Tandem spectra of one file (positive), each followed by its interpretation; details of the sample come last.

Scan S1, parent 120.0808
# Trace
91.054 [C7H7+ (CH3N lost)], 104.057, 118.065
# Minor
93.070 [C7H9+ (HCN lost)]
# Major
103.054 [C8H7+ (NH3 lost)]
# Dominant
120.081 [precursor]
ID: The ion is C8H10N+. Estimated probability 1.00. Retention time: 0.5 min.

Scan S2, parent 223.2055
# Major
83.086 [C6H11+], 97.101 [C7H13+], 121.101 [C9H13+], 128.168, 141.959, 159.969, 200.972, 205.195 [C15H25+ (H2O lost)], 223.207 [precursor]
# Dominant
69.070 [C5H9+]
ID: The ion is C15H27O+. Estimated probability 1.00. Retention time: 7.5 min.
Ranked candidates for C15H26O [M+H]+: Bisabolol, CC(C)=CCCC(C)(O)C1CC=C(C)CC1 (14%); other (86%)

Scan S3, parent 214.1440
# Trace
70.065 [C4H8N+], 124.112 [C8H14N+ (C3H6O3 lost)], 131.930, 149.941, 170.117, 187.144
# Minor
72.081 [C4H10N+], 86.097 [C5H12N+]
# Dominant
196.133 [C11H18NO2+ (H2O lost)], 214.144 [precursor]
ID: The ion is C11H20NO3+. Estimated probability 0.99. Retention time: 2.6 min.

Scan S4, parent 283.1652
# Trace
60.991, 83.061 [C4H7N2+], 101.060 [C5H9O2+], 105.070 [C8H9+]
# Minor
122.096 [C8H12N+], 183.113 [C9H15N2O2+], 266.138 [C14H20NO4+ (NH3 lost)]
# Dominant
283.165 [precursor]
ID: Ion formula probably C14H23N2O4+. Estimated probability 0.79. Retention time: 0.8 min.

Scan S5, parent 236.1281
# Trace
101.060, 106.073, 119.073, 146.096 [C10H12N+ (C3H6O3 lost)], 218.094, 218.118 [C13H16NO2+ (H2O lost)]
# Minor
134.096, 190.122 [C12H16NO+ (CH2O2 lost)]
# Dominant
105.070 [C8H9+], 236.128 [precursor]
ID: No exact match. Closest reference: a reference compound, CC(O)C(NCCc1ccccc1)C(=O)O ([M+H]+ 224.1281), shifted by +12.0000 (+C). That gives C13H17NO3 ([M+H]+). The formula is firmer than the structure. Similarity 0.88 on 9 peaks. Retention time: 0.9 min.

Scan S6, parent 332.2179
# Trace
142.891, 143.976, 178.104, 301.128, 319.860
# Minor
84.081 [C5H10N+], 213.159 [C11H21N2O2+]
# Major
72.081 [C4H10N+]
# Dominant
86.097 [C5H12N+], 185.165 [C10H21N2O+]
ID: C15H30N3O5+; most likely C15H29N3O5 as [M+H]+. No structure assigned. Estimated probability 0.96. Retention time: 0.6 min.
Ranked candidates for C15H29N3O5 [M+H]+: Leu-Val-Thr, CC(C)CC(N)C(=O)NC(C(=O)NC(C(=O)O)C(C)O)C(C)C (9%); Ile-Val-Thr, CCC(C)C(N)C(=O)NC(C(=O)NC(C(=O)O)C(C)O)C(C)C (3%); other (88%)

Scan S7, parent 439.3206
# Major
95.085 [C7H11+], 119.085 [C9H11+], 145.101 [C11H13+], 173.133 [C13H17+], 175.148 [C13H19+], 201.163 [C15H21+], 233.154, 393.316, 439.320 [precursor]
# Dominant
187.148 [C14H19+]
ID: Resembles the [M+H-H2O]+ spectrum of a known compound (CC(=CCCC(C)C1CCC2(C)C3=CCC4C(C)(C)C(=O)CCC4(C)C3CCC12C)C(=O)O, m/z 437.3414); the precursor differs by +O -CH2. Ion formula C29H43O3+. The link is tentative. Retention time: 5.0 min.

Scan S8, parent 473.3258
# Minor
175.149 [C13H19+], 473.322 [precursor]
# Major
133.102 [C10H13+], 159.117 [C12H15+], 161.133 [C12H17+], 173.132 [C13H17+], 199.148 [C15H19+], 397.274 [C26H37O3+ (C3H8O2 lost)], 455.316 [C29H43O4+ (H2O lost)]
# Dominant
97.065 [C6H9O+]
ID: The ion is C29H45O5+. Estimated probability 1.00. Retention time: 4.8 min.

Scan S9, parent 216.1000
# Trace
72.081 [C4H10N+], 157.026 [C8H6NaO2+ (C3H9N lost)], 171.961, 198.112
# Minor
96.044 [C5H6NO+], 170.154, 216.102 [precursor]
# Dominant
121.065 [C8H9O+ (C3H6NNaO lost)]
ID: The ion is C11H15NNaO2+. This ion alone may not settle the call. Estimated probability 0.92. Retention time: 0.7 min.

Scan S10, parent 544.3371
# Trace
75.009, 151.110, 193.860, 296.196, 319.089, 389.790, 406.071
# Minor
146.982 [C2H5NaO4P+], 485.264 [C23H43NaO7P+ (C3H9N lost)]
# Dominant
104.107 [C5H14NO+]
ID: [M+Na]+ of LPC 18:1, C26H52NO7P. This ion alone may not settle the call. Estimated probability 0.91. Retention time: 6.4 min.

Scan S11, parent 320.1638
# Minor
56.050 [C3H6N+], 174.058 [C7H12NO2S+]
# Major
98.060 [C5H8NO+], 104.053 [C4H10NS+], 129.102 [C6H13N2O+], 146.063 [C6H12NOS+], 320.164 [precursor]
# Dominant
84.081 [C5H10N+], 130.086 [C6H12NO2+], 147.113 [C6H15N2O2+]
ID: C13H26N3O4S+; most likely C13H25N3O4S as [M+H]+. No structure assigned. Class: Carboxylic acids and derivatives. Estimated probability 1.00. Retention time: 0.5 min.
Ranked candidates for C13H25N3O4S [M+H]+: CSCCC(NC(C)=O)C(=O)NC(CCCCN)C(=O)O (in silico) (22%); other (78%)

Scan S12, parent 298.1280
# Minor
70.065 [C4H8N+], 84.081 [C5H10N+], 91.054 [C7H7+], 131.058, 216.101 [C13H14NO2+ (CH6O4 lost)]
# Major
120.081 [C8H10N+], 132.080 [C9H10N+]
# Dominant
234.113 [C13H16NO3+ (CH2O2 + H2O lost)], 262.107 [C14H16NO4+ (2 H2O lost)], 280.116
ID: C14H20NO6+; most likely C14H19NO6 as [M+H]+. No structure assigned. Class: Carboxylic acids and derivatives. Estimated probability 0.94. Retention time: 0.5 min.
Ranked candidates for C14H19NO6 [M+H]+: O=C(O)C(Cc1ccccc1)NCC1(O)OCC(O)C1O (24%); O=C(O)C(Cc1ccccc1)NCC(=O)C(O)C(O)CO (19%); other (57%)

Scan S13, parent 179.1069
# Trace
56.965, 105.070 [C8H9+ (C3H6O2 lost)], 117.070 [C9H9+ (C2H6O2 lost)], 120.089
# Minor
91.054 [C7H7+ (C4H8O2 lost)], 137.096 [C9H13O+ (C2H2O lost)], 161.096 [C11H13O+ (H2O lost)], 179.107 [precursor]
# Major
133.101 [C10H13+ (CH2O2 lost)]
# Dominant
119.086 [C9H11+ (C2H4O2 lost)]
ID: The ion is C11H15O2+. Estimated probability 1.00. Retention time: 2.7 min.

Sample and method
Species: Rattus norvegicus
Mass spectrometer: Q Exactive
Study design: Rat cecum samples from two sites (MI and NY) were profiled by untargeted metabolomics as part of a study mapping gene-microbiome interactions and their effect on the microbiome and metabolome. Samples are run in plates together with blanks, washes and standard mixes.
Run details: material: cecum; extract: 50% MeOH; setting: site MI; method: C18 reverse phase, positive mode, Q Exactive
Study: CMI - SEED - Cecum Metabolomics
MassIVE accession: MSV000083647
